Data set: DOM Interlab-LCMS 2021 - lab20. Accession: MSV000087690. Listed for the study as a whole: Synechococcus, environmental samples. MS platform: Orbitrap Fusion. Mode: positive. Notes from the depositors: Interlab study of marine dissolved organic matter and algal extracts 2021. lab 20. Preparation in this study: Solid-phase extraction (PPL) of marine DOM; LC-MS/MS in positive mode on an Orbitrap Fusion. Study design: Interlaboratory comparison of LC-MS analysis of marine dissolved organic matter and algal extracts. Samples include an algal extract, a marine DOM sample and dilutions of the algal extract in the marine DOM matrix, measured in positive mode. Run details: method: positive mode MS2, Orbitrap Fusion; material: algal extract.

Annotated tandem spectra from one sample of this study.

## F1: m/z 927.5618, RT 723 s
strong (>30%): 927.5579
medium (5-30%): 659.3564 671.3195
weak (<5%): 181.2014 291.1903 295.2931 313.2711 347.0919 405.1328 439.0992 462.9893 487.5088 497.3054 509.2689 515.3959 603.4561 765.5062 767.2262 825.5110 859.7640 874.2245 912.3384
No confident match or formula.

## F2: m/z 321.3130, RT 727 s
strong (>30%): 321.3123 [precursor]
medium (5-30%): 121.1001 [C9H13+] 123.1157 [C9H15+] 135.1157 [C10H15+] 149.1310 [C11H17+] 303.3018 [C22H39+ loss of H2O]
weak (<5%): 125.0948 [C8H13O+] 125.1312 [C9H17+] 137.1310 [C10H17+] 151.1467 [C11H19+] 163.1467 [C12H19+] 179.1777 [C13H23+] 191.1775 [C14H23+] 192.8351 207.2087 [C15H27+] 233.2240 [C17H29+ loss of C5H12O] 247.2394 [C18H31+ loss of C4H10O] 250.2508 280.0257 294.0349 305.7638 318.1843
Composition C22H41O+; not identified further. Confidence 1.00.

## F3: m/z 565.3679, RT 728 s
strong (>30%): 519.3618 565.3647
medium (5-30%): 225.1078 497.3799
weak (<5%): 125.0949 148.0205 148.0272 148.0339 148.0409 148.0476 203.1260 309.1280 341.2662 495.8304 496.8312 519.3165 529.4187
Not annotated.

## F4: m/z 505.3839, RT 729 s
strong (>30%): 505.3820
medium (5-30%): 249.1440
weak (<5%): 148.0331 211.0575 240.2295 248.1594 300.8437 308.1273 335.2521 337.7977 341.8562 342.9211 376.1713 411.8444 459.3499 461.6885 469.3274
Unassigned.

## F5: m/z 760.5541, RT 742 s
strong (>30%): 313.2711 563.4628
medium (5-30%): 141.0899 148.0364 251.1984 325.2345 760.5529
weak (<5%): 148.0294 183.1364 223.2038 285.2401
No confident match or formula.

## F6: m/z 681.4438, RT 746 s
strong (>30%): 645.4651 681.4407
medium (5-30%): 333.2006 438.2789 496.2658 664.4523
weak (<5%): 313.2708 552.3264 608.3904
Unassigned.

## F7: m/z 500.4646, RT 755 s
strong (>30%): 482.4530 [C30H60NO3+ loss of H2O]
medium (5-30%): 216.1939 [C12H26NO2+] 266.2819 [C18H36N+] 284.2923 [C18H38NO+] 464.4427 [C30H58NO2+ loss of 2 H2O] 500.4639 [precursor]
weak (<5%): 254.2818
Composition C30H62NO4+; not identified further. Confidence 1.00.

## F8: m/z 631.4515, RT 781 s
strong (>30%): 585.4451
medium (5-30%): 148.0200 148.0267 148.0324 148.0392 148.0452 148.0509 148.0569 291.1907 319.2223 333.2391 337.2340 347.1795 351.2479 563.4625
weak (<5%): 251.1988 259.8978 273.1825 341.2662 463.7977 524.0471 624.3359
No annotation.

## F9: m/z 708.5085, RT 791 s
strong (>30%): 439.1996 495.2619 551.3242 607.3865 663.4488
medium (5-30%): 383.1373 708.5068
Not annotated.

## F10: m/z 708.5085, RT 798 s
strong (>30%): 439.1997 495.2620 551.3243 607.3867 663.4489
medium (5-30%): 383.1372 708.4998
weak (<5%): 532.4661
Not annotated.

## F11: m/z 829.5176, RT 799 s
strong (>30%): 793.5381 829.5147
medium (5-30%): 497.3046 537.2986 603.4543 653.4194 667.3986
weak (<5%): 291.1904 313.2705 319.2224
No annotation.

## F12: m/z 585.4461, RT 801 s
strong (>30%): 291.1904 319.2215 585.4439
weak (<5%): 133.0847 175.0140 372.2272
No confident match or formula.

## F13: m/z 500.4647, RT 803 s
strong (>30%): 482.4530 [C30H60NO3+ loss of H2O]
medium (5-30%): 216.1939 [C12H26NO2+] 266.2820 [C18H36N+] 284.2924 [C18H38NO+] 464.4424 [C30H58NO2+ loss of 2 H2O] 500.4635 [precursor]
weak (<5%): 254.2820
Composition C30H62NO4+; not identified further. Likely class: Sphingolipids. Confidence 1.00.

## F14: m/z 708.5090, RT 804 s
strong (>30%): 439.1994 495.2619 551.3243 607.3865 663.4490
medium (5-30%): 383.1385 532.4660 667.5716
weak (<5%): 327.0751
Not annotated.

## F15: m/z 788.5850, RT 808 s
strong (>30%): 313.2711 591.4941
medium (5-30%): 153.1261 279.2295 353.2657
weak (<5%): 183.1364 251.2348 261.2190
No annotation.

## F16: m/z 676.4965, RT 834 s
strong (>30%): 482.4528 [C30H60NO3+] 500.4633 [C30H62NO4+]
medium (5-30%): 216.1938 [C12H26NO2+] 266.2818 [C18H36N+] 284.2922 [C18H38NO+] 464.4426 [C30H58NO2+]
weak (<5%): 658.4844 [C36H68NO9+ loss of H2O]
Ion C36H70NO10+, likely [M+H]+ of C36H69NO10; structure open. Confidence 0.95.
Ranked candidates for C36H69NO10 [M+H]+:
CCCCCCCCCCCCCCCC(O)C(COC1OC(C(=O)O)C(O)C(O)C1O)NC(=O)C(O)CCCCCCCCCC (in silico) 0.19
none of these 0.81
